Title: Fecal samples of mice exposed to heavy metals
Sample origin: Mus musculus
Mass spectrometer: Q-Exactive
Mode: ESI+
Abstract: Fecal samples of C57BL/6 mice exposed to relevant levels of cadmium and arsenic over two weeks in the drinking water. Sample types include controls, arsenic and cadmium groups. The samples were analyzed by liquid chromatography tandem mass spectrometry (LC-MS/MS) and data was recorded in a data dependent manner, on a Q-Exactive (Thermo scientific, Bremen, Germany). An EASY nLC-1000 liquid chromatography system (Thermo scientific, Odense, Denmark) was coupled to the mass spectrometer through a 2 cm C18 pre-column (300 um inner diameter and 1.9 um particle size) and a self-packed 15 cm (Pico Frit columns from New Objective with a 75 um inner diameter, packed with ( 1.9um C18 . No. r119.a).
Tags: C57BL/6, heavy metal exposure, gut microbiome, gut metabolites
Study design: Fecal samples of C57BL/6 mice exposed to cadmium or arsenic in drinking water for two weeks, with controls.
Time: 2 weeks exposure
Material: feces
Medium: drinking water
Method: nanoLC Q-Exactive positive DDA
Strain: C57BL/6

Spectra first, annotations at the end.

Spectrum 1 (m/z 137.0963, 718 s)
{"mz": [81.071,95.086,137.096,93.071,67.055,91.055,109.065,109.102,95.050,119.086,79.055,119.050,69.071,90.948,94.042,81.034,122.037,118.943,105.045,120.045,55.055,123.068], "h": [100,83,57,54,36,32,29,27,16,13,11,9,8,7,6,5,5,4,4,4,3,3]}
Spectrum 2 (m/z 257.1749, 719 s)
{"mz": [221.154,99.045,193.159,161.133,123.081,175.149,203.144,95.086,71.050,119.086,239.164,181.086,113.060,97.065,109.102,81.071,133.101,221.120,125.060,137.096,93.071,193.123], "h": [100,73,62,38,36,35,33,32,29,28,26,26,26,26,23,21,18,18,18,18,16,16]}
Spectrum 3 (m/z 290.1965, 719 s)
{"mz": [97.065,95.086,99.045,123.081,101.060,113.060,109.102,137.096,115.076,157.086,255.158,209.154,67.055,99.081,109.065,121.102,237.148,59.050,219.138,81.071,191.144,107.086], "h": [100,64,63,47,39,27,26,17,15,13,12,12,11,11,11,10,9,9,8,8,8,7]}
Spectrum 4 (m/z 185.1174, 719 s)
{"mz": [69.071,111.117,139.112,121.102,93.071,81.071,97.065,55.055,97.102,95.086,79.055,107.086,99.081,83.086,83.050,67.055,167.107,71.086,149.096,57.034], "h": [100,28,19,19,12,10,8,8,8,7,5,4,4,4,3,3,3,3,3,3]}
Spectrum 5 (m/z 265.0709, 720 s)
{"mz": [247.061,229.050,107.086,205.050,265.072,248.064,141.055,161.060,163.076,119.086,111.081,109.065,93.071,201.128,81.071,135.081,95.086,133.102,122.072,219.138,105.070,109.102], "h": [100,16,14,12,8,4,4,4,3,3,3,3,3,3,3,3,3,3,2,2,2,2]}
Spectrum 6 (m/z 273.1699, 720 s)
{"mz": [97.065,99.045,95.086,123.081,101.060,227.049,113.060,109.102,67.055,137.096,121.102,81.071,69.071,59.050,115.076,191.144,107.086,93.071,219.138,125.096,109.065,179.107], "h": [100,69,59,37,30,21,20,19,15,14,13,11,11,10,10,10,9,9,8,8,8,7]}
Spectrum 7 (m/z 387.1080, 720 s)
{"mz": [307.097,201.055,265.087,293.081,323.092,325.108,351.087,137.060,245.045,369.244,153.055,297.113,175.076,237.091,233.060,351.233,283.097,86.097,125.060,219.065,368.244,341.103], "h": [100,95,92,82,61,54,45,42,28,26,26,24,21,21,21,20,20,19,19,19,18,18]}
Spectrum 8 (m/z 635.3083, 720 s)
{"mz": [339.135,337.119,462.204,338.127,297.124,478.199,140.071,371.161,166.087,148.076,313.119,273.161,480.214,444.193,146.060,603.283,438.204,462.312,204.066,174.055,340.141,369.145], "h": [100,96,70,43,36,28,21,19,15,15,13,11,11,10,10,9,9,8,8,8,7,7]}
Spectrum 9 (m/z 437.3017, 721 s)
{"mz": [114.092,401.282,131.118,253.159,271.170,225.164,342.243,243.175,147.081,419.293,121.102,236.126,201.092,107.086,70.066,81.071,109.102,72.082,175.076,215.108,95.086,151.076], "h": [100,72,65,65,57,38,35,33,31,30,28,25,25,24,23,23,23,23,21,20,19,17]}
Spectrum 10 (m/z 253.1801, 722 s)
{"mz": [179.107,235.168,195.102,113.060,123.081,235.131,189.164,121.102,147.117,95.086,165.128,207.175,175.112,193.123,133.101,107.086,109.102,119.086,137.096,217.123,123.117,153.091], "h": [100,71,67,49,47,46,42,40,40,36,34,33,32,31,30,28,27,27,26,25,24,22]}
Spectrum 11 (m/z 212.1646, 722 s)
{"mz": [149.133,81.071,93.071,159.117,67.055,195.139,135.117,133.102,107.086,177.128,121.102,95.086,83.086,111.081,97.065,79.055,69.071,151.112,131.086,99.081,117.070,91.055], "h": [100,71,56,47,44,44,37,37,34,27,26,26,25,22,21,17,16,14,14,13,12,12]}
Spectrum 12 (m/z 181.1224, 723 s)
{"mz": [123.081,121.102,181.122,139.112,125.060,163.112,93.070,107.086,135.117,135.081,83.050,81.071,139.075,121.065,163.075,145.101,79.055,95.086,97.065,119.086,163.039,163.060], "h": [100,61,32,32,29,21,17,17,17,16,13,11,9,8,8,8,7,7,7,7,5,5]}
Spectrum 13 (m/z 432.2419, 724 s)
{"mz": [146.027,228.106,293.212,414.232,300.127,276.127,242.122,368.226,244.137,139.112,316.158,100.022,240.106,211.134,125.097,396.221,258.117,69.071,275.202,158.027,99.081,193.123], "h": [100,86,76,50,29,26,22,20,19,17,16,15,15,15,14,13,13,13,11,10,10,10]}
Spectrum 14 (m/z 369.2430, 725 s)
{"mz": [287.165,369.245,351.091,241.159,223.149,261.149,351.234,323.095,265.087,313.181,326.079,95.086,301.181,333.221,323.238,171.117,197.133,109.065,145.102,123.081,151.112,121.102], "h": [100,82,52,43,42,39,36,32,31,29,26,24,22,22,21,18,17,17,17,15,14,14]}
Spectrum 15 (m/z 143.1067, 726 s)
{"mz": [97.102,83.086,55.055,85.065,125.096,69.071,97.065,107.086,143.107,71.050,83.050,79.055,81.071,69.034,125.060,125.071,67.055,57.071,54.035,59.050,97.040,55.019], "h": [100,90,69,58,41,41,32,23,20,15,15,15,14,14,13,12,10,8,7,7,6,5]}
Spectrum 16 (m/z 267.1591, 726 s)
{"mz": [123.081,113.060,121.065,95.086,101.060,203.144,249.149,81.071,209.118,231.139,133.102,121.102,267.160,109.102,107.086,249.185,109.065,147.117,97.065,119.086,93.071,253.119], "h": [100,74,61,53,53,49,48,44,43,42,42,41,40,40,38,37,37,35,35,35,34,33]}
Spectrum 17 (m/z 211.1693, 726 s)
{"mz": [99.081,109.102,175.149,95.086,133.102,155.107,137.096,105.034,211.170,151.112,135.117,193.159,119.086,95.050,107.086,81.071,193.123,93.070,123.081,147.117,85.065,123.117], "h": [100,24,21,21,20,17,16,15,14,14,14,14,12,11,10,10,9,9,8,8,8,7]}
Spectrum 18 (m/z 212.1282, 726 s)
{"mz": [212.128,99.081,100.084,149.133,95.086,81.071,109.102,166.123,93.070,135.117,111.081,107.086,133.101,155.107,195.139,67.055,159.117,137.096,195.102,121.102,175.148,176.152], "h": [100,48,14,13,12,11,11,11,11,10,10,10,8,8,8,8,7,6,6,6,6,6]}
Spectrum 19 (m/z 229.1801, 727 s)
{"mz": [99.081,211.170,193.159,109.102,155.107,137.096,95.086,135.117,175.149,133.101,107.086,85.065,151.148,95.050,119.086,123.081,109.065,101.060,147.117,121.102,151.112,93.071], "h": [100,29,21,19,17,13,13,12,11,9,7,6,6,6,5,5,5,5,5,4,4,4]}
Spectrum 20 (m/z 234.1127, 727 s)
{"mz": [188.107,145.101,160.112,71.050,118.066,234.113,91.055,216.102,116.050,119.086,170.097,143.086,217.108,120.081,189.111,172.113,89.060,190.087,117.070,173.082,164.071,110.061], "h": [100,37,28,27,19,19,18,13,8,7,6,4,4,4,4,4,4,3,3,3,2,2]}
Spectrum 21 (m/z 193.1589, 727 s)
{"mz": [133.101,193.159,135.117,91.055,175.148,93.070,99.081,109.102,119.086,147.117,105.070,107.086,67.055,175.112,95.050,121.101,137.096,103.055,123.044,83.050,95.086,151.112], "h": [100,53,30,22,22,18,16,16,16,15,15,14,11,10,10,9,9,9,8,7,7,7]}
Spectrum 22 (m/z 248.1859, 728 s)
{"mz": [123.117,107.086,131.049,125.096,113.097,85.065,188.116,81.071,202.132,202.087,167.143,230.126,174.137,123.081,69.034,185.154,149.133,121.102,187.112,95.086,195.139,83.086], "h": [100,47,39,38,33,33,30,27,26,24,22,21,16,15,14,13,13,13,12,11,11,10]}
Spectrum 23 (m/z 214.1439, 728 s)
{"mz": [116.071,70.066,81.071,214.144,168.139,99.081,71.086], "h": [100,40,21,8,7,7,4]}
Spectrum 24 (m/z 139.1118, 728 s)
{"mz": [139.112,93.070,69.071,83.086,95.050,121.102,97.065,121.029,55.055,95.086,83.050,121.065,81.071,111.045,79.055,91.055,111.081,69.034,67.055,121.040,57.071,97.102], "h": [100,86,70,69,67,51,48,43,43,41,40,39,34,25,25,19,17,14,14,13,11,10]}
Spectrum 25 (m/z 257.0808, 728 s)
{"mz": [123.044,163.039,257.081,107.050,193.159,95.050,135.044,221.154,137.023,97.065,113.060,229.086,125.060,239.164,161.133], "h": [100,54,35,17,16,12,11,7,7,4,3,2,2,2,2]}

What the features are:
1 (137.0963): Ion formula C9H13O+; adduct and structure open.
Peak formulas, by exact mass: 137.096 precursor; 119.086 C9H11+ (H2O lost); 109.102 C8H13+ (CO lost); 109.065 C7H9O+ (C2H4 lost); 95.086 C7H11+ (C2H2O lost); 95.050 C6H7O+ (C3H6 lost); 93.071 C7H9+ (C2H4O lost); 91.055 C7H7+ (C2H6O lost); 81.071 C6H9+ (C3H4O lost); 81.034 C5H5O+ (C4H8 lost); 79.055 C6H7+ (C3H6O lost); 69.071 C5H9+ (C4H4O lost); 67.055 C5H7+ (C4H6O lost)
2 (257.1749): Ion formula C14H25O4+; adduct and structure open.
Peak formulas, by exact mass: 239.164 C14H23O3+ (H2O lost); 221.154 C14H21O2+ (2 H2O lost); 203.144 C14H19O+ (3 H2O lost); 193.159 C13H21O+ (CH2O2 + H2O lost); 193.123 C12H17O2+ (C2H8O2 lost); 175.149 C13H19+ (CH6O4 lost); 161.133 C12H17+ (C2H8O4 lost); 137.096 C9H13O+; 133.101 C10H13+; 125.060 C7H9O2+; 123.081 C8H11O+; 119.086 C9H11+; 113.060 C6H9O2+; 109.102 C8H13+; 99.045 C5H7O2+; 97.065 C6H9O+; 95.086 C7H11+; 93.071 C7H9+; 81.071 C6H9+; 71.050 C4H7O+
3 (290.1965): Ion C14H28NO5+, likely [M+NH4]+ of C14H24O5; structure open.
Peak formulas, by exact mass: 219.138 C14H19O2+ (H9NO3 lost); 209.154 C13H21O2+ (CH7NO3 lost); 191.144 C13H19O+ (CH9NO4 lost); 157.086 C8H13O3+; 137.096 C9H13O+; 123.081 C8H11O+; 121.102 C9H13+; 115.076 C6H11O2+; 113.060 C6H9O2+; 109.102 C8H13+; 109.065 C7H9O+; 107.086 C8H11+; 101.060 C5H9O2+; 99.081 C6H11O+; 99.045 C5H7O2+; 97.065 C6H9O+; 95.086 C7H11+; 81.071 C6H9+; 67.055 C5H7+; 59.050 C3H7O+
4 (185.1174): Ion formula C10H17O3+; adduct and structure open.
Peak formulas, by exact mass: 139.112 C9H15O+ (CH2O2 lost); 121.102 C9H13+ (CH2O2 + H2O lost); 111.117 C8H15+ (C2H2O3 lost); 107.086 C8H11+ (C2H6O3 lost); 99.081 C6H11O+ (C4H6O2 lost); 97.102 C7H13+ (C3H4O3 lost); 97.065 C6H9O+ (C4H8O2 lost); 95.086 C7H11+ (C3H6O3 lost); 93.071 C7H9+ (C3H8O3 lost); 81.071 C6H9+; 79.055 C6H7+; 69.071 C5H9+; 55.055 C4H7+
5 (265.0709): Ion C13H13O6+, likely [M+H]+ of C13H12O6; structure open.
Peak formulas, by exact mass: 265.072 precursor; 247.061 C13H11O5+ (H2O lost); 229.050 C13H9O4+ (2 H2O lost); 205.050 C11H9O4+ (C2H4O2 lost)
6 (273.1699): Ion formula C14H25O5+; adduct and structure open.
Peak formulas, by exact mass: 219.138 C14H19O2+ (3 H2O lost); 191.144 C13H19O+ (CH6O4 lost); 179.107 C11H15O2+ (C3H10O3 lost); 137.096 C9H13O+; 125.096 C8H13O+; 123.081 C8H11O+; 121.102 C9H13+; 115.076 C6H11O2+; 113.060 C6H9O2+; 109.102 C8H13+; 109.065 C7H9O+; 107.086 C8H11+; 101.060 C5H9O2+; 99.045 C5H7O2+; 97.065 C6H9O+; 95.086 C7H11+; 93.071 C7H9+; 81.071 C6H9+; 69.071 C5H9+; 67.055 C5H7+; 59.050 C3H7O+
7 (387.1080): Level 4: C20H19O8+.
Peak formulas, by exact mass: 351.087 C20H15O6+ (2 H2O lost); 341.103 C19H17O6+ (CH2O2 lost); 325.108 C19H17O5+ (CH2O3 lost); 323.092 C19H15O5+ (CH2O2 + H2O lost); 307.097 C19H15O4+ (CH4O4 lost); 297.113 C18H17O4+ (C2H2O4 lost); 293.081 C18H13O4+ (C2H6O4 lost); 283.097 C17H15O4+; 265.087 C17H13O3+; 245.045 C13H9O5+; 237.091 C16H13O2+; 233.060 C16H9O2+; 201.055 C12H9O3+; 175.076 C11H11O2+; 153.055 C8H9O3+; 137.060 C8H9O2+; 125.060 C7H9O2+
8 (635.3083): Ion C34H43N4O8+, likely [M+H]+ of C34H42N4O8; structure open.
Peak formulas, by exact mass: 603.283 C33H39N4O7+ (CH4O lost); 480.214 C26H30N3O6+; 478.199 C26H28N3O6+; 462.312 C29H40N3O2+; 462.204 C26H28N3O5+; 444.193 C26H26N3O4+; 438.204 C24H28N3O5+; 371.161 C20H23N2O5+; 369.145 C20H21N2O5+; 339.135 C19H19N2O4+; 338.127 C16H20NO7+; 337.119 C19H17N2O4+; 313.119 C17H17N2O4+; 297.124 C17H17N2O3+; 273.161 C16H21N2O2+; 204.066 C11H10NO3+; 174.055 C10H8NO2+; 166.087 C9H12NO2+; 148.076 C9H10NO+; 146.060 C9H8NO+; 140.071 C7H10NO2+
Possible structures for C34H42N4O8 [M+H]+ (probability): 0.21 CCC1=C(C)C(Cc2[nH]c(C3c4[nH]c(CC5NC(=O)C(C)=C5CCO)c(C)c4C(=O)C3C(=O)OC)c(CCC(=O)O)c2C)NC1=O (in silico); 0.79 none of these
9 (437.3017): Ion C24H41N2O5+, likely [M+H]+ of C24H40N2O5; structure open.
Peak formulas, by exact mass: 419.293 C24H39N2O4+ (H2O lost); 401.282 C24H37N2O3+ (2 H2O lost); 342.243 C22H32NO2+ (C2H9NO3 lost); 243.175 C17H23O+; 225.164 C17H21+; 215.108 C14H15O2+; 201.092 C13H13O2+; 175.076 C11H11O2+; 151.076 C9H11O2+; 147.081 C10H11O+; 131.118 C6H15N2O+; 121.102 C9H13+; 114.092 C6H12NO+; 109.102 C8H13+; 107.086 C8H11+; 95.086 C7H11+; 81.071 C6H9+; 72.082 C4H10N+; 70.066 C4H8N+
10 (253.1801): Ion C15H25O3+, likely [M+H]+ of C15H24O3; structure open.
Peak formulas, by exact mass: 207.175 C14H23O+ (CH2O2 lost); 195.102 C11H15O3+ (C4H10 lost); 193.123 C12H17O2+ (C3H8O lost); 189.164 C14H21+ (CH2O2 + H2O lost); 179.107 C11H15O2+ (C4H10O lost); 175.112 C12H15O+ (C3H10O2 lost); 165.128 C11H17O+ (C4H8O2 lost); 153.091 C9H13O2+; 147.117 C11H15+; 137.096 C9H13O+; 133.101 C10H13+; 123.117 C9H15+; 123.081 C8H11O+; 121.102 C9H13+; 119.086 C9H11+; 113.060 C6H9O2+; 109.102 C8H13+; 107.086 C8H11+; 95.086 C7H11+
11 (212.1646): Ion formula C12H22NO2+; adduct and structure open.
Peak formulas, by exact mass: 195.139 C12H19O2+ (NH3 lost); 177.128 C12H17O+ (H2O + NH3 lost); 159.117 C12H15+ (2 H2O + NH3 lost); 151.112 C10H15O+ (C2H7NO lost); 149.133 C11H17+ (CH5NO2 lost); 135.117 C10H15+ (C2H7NO2 lost); 133.102 C10H13+ (C2H9NO2 lost); 131.086 C10H11+ (C2H11NO2 lost); 121.102 C9H13+ (C3H9NO2 lost); 117.070 C9H9+ (C3H13NO2 lost); 111.081 C7H11O+; 107.086 C8H11+; 99.081 C6H11O+; 97.065 C6H9O+; 95.086 C7H11+; 93.071 C7H9+; 91.055 C7H7+; 83.086 C6H11+; 81.071 C6H9+; 79.055 C6H7+; 69.071 C5H9+; 67.055 C5H7+
12 (181.1224): Ion formula C11H17O2+; adduct and structure open.
Peak formulas, by exact mass: 181.122 precursor; 163.112 C11H15O+ (H2O lost); 145.101 C11H13+ (2 H2O lost); 139.112 C9H15O+ (C2H2O lost); 139.075 C8H11O2+ (C3H6 lost); 135.117 C10H15+ (CH2O2 lost); 135.081 C9H11O+ (C2H6O lost); 125.060 C7H9O2+ (C4H8 lost); 123.081 C8H11O+ (C3H6O lost); 121.102 C9H13+ (C2H4O2 lost); 121.065 C8H9O+ (C3H8O lost); 119.086 C9H11+ (C2H6O2 lost); 107.086 C8H11+ (C3H6O2 lost); 97.065 C6H9O+ (C5H8O lost); 95.086 C7H11+ (C4H6O2 lost); 93.070 C7H9+ (C4H8O2 lost); 83.050 C5H7O+ (C6H10O lost); 81.071 C6H9+; 79.055 C6H7+
13 (432.2419): Ion C21H38NO6S+, likely [M+H]+ of C21H37NO6S; structure open.
Peak formulas, by exact mass: 414.232 C21H36NO5S+ (H2O lost); 396.221 C21H34NO4S+ (2 H2O lost); 368.226 C20H34NO3S+ (CH2O2 + H2O lost); 316.158 C15H26NO4S+; 300.127 C14H22NO4S+; 293.212 C18H29O3+; 276.127 C12H22NO4S+; 275.202 C18H27O2+; 258.117 C12H20NO3S+; 244.137 C12H22NO2S+; 242.122 C12H20NO2S+; 240.106 C12H18NO2S+; 228.106 C11H18NO2S+; 211.134 C12H19O3+; 193.123 C12H17O2+; 158.027 C6H8NO2S+; 146.027 C5H8NO2S+; 139.112 C9H15O+; 125.097 C8H13O+; 100.022 C4H6NS+; 99.081 C6H11O+; 69.071 C5H9+
Possible structures for C21H37NO6S [M+H]+ (probability): 0.13 CCCCCC(O)C(C=CC(=O)CCCCCCCC(=O)O)SCC(N)C(=O)O (in silico); 0.07 CCCCCC1OC1C(CC(=O)CCCCCCCC(=O)O)SCC(N)C(=O)O (in silico); 0.80 none of these
14 (369.2430): Ion formula C24H33O3+; adduct and structure open.
Peak formulas, by exact mass: 369.245 precursor; 351.234 C24H31O2+ (H2O lost); 333.221 C24H29O+ (2 H2O lost); 323.238 C23H31O+ (CH2O2 lost); 313.181 C20H25O3+ (C4H8 lost); 301.181 C19H25O3+ (C5H8 lost); 287.165 C18H23O3+ (C6H10 lost); 261.149 C16H21O3+; 241.159 C17H21O+; 223.149 C17H19+; 197.133 C15H17+; 171.117 C13H15+; 151.112 C10H15O+; 145.102 C11H13+; 123.081 C8H11O+; 121.102 C9H13+; 109.065 C7H9O+; 95.086 C7H11+
Possible structures for C24H36O5 [M+H-2H2O]+ (probability): 0.12 CC(CC(O)C(=O)O)C1CC=C2C3=C(CC(O)C21C)C1(C)CCC(O)CC1CC3 (in silico); 0.08 CC(CCC(=O)O)C1CC(=O)C2=C3CCC4CC(O)CCC4(C)C3CC(O)C21C; 0.80 none of these
15 (143.1067): Ion formula C8H15O2+; adduct and structure open.
Peak formulas, by exact mass: 143.107 precursor; 125.096 C8H13O+ (H2O lost); 107.086 C8H11+ (2 H2O lost); 97.102 C7H13+ (CH2O2 lost); 97.065 C6H9O+ (C2H6O lost); 85.065 C5H9O+ (C3H6O lost); 83.086 C6H11+ (C2H4O2 lost); 83.050 C5H7O+ (C3H8O lost); 81.071 C6H9+ (C2H6O2 lost); 79.055 C6H7+ (C2H8O2 lost); 71.050 C4H7O+ (C4H8O lost); 69.071 C5H9+ (C3H6O2 lost); 69.034 C4H5O+ (C4H10O lost); 67.055 C5H7+ (C3H8O2 lost); 59.050 C3H7O+ (C5H8O lost); 57.071 C4H9+ (C4H6O2 lost); 55.055 C4H7+ (C4H8O2 lost); 55.019 C3H3O+ (C5H12O lost)
16 (267.1591): Ion formula C15H23O4+; adduct and structure open.
Peak formulas, by exact mass: 267.160 precursor; 249.149 C15H21O3+ (H2O lost); 231.139 C15H19O2+ (2 H2O lost); 209.118 C12H17O3+ (C3H6O lost); 203.144 C14H19O+ (CH2O2 + H2O lost); 147.117 C11H15+; 133.102 C10H13+; 123.081 C8H11O+; 121.102 C9H13+; 121.065 C8H9O+; 119.086 C9H11+; 113.060 C6H9O2+; 109.102 C8H13+; 109.065 C7H9O+; 107.086 C8H11+; 101.060 C5H9O2+; 97.065 C6H9O+; 95.086 C7H11+; 93.071 C7H9+; 81.071 C6H9+
17 (211.1693): Ion formula C13H23O2+; adduct and structure open. Co-elutes with 19, which gives this ion as a fragment: possibly formed in the source.
Peak formulas, by exact mass: 211.170 precursor; 193.159 C13H21O+ (H2O lost); 175.149 C13H19+ (2 H2O lost); 155.107 C9H15O2+ (C4H8 lost); 151.112 C10H15O+ (C3H8O lost); 147.117 C11H15+ (C2H8O2 lost); 137.096 C9H13O+ (C4H10O lost); 135.117 C10H15+ (C3H8O2 lost); 133.102 C10H13+ (C3H10O2 lost); 123.117 C9H15+ (C4H8O2 lost); 123.081 C8H11O+ (C5H12O lost); 109.102 C8H13+; 107.086 C8H11+; 99.081 C6H11O+; 95.086 C7H11+; 95.050 C6H7O+; 93.070 C7H9+; 85.065 C5H9O+; 81.071 C6H9+
18 (212.1282): Ion C11H18NO3+, likely [M+H]+ of C11H17NO3; structure open.
Peak formulas, by exact mass: 212.128 precursor; 195.102 C11H15O3+ (NH3 lost); 166.123 C10H16NO+ (CH2O2 lost); 155.107 C9H15O2+ (C2H3NO lost); 137.096 C9H13O+ (C2H5NO2 lost); 135.117 C10H15+ (CH3NO3 lost); 133.101 C10H13+ (CH5NO3 lost); 121.102 C9H13+ (C2H5NO3 lost); 111.081 C7H11O+; 109.102 C8H13+; 107.086 C8H11+; 99.081 C6H11O+; 95.086 C7H11+; 93.070 C7H9+; 81.071 C6H9+; 67.055 C5H7+
19 (229.1801): Ion C13H25O3+, likely [M+H]+ of C13H24O3; structure open.
Peak formulas, by exact mass: 211.170 C13H23O2+ (H2O lost); 193.159 C13H21O+ (2 H2O lost); 175.149 C13H19+ (3 H2O lost); 155.107 C9H15O2+ (C4H10O lost); 151.148 C11H19+ (C2H6O3 lost); 151.112 C10H15O+ (C3H10O2 lost); 147.117 C11H15+ (C2H10O3 lost); 135.117 C10H15+ (C3H10O3 lost); 133.101 C10H13+ (C3H12O3 lost); 123.081 C8H11O+; 121.102 C9H13+; 119.086 C9H11+; 109.102 C8H13+; 109.065 C7H9O+; 107.086 C8H11+; 101.060 C5H9O2+; 99.081 C6H11O+; 95.086 C7H11+; 95.050 C6H7O+; 93.071 C7H9+; 85.065 C5H9O+
20 (234.1127): Ion formula C13H16NO3+; adduct and structure open.
Peak formulas, by exact mass: 234.113 precursor; 216.102 C13H14NO2+ (H2O lost); 188.107 C12H14NO+ (CH2O2 lost); 170.097 C12H12N+ (CH2O2 + H2O lost); 160.112 C11H14N+ (C2H2O3 lost); 145.101 C11H13+ (C2H3NO3 lost); 143.086 C11H11+ (C2H5NO3 lost); 119.086 C9H11+; 118.066 C8H8N+; 116.050 C8H6N+; 91.055 C7H7+; 71.050 C4H7O+
21 (193.1589): Ion formula C13H21O+; adduct and structure open.
Peak formulas, by exact mass: 193.159 precursor; 175.148 C13H19+ (H2O lost); 151.112 C10H15O+ (C3H6 lost); 147.117 C11H15+ (C2H6O lost); 137.096 C9H13O+ (C4H8 lost); 135.117 C10H15+ (C3H6O lost); 133.101 C10H13+ (C3H8O lost); 121.101 C9H13+ (C4H8O lost); 119.086 C9H11+ (C4H10O lost); 109.102 C8H13+ (C5H8O lost); 107.086 C8H11+ (C5H10O lost); 105.070 C8H9+ (C5H12O lost); 103.055 C8H7+ (C5H14O lost); 99.081 C6H11O+ (C7H10 lost); 95.086 C7H11+ (C6H10O lost); 95.050 C6H7O+ (C7H14 lost); 93.070 C7H9+; 91.055 C7H7+; 83.050 C5H7O+; 67.055 C5H7+
22 (248.1859): Ion C12H26NO4+, likely [M+NH4]+ of C12H22O4; structure open.
Peak formulas, by exact mass: 195.139 C12H19O2+ (2 H2O + NH3 lost); 185.154 C11H21O2+ (CH5NO2 lost); 167.143 C11H19O+ (CH7NO3 lost); 149.133 C11H17+ (CH9NO4 lost); 125.096 C8H13O+; 123.117 C9H15+; 123.081 C8H11O+; 121.102 C9H13+; 113.097 C7H13O+; 107.086 C8H11+; 95.086 C7H11+; 85.065 C5H9O+; 83.086 C6H11+; 81.071 C6H9+; 69.034 C4H5O+
23 (214.1439): Ion C11H20NO3+, likely [M+H]+ of C11H19NO3; structure open.
Peak formulas, by exact mass: 214.144 precursor; 168.139 C10H18NO+ (CH2O2 lost); 116.071 C5H10NO2+ (C6H10O lost); 99.081 C6H11O+; 81.071 C6H9+; 71.086 C5H11+; 70.066 C4H8N+
Possible structures for C11H19NO3 [M+H]+ (probability): 0.11 1-(4-methylpentanoyl)pyrrolidine-2-carboxylic acid, CC(C)CCC(=O)N1CCCC1C(=O)O (in silico); 0.08 1-hexanoylpyrrolidine-2-carboxylic acid, CCCCCC(=O)N1CCCC1C(=O)O; 0.81 none of these
24 (139.1118): Ion formula C9H15O+; adduct and structure open. Possibly formed in the source.
Peak formulas, by exact mass: 139.112 precursor; 121.102 C9H13+ (H2O lost); 111.081 C7H11O+ (C2H4 lost); 97.102 C7H13+ (C2H2O lost); 97.065 C6H9O+ (C3H6 lost); 95.086 C7H11+ (C2H4O lost); 95.050 C6H7O+ (C3H8 lost); 93.070 C7H9+ (C2H6O lost); 91.055 C7H7+ (C2H8O lost); 83.086 C6H11+ (C3H4O lost); 83.050 C5H7O+ (C4H8 lost); 81.071 C6H9+ (C3H6O lost); 79.055 C6H7+ (C3H8O lost); 69.071 C5H9+ (C4H6O lost); 69.034 C4H5O+ (C5H10 lost); 67.055 C5H7+ (C4H8O lost); 57.071 C4H9+ (C5H6O lost); 55.055 C4H7+ (C5H8O lost)
25 (257.0808): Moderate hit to Dihydrodaidzein, Oc1ccc2c(c1)OCC(c1ccc(O)cc1)C2=O; C15H12O4 as [M+H]+. The formula is firmer than the structure.
Peak formulas, by exact mass: 257.081 precursor; 229.086 C14H13O3+ (CO lost); 163.039 C9H7O3+ (C6H6O lost); 137.023 C7H5O3+; 135.044 C8H7O2+; 123.044 C7H7O2+; 107.050 C7H7O+; 95.050 C6H7O+
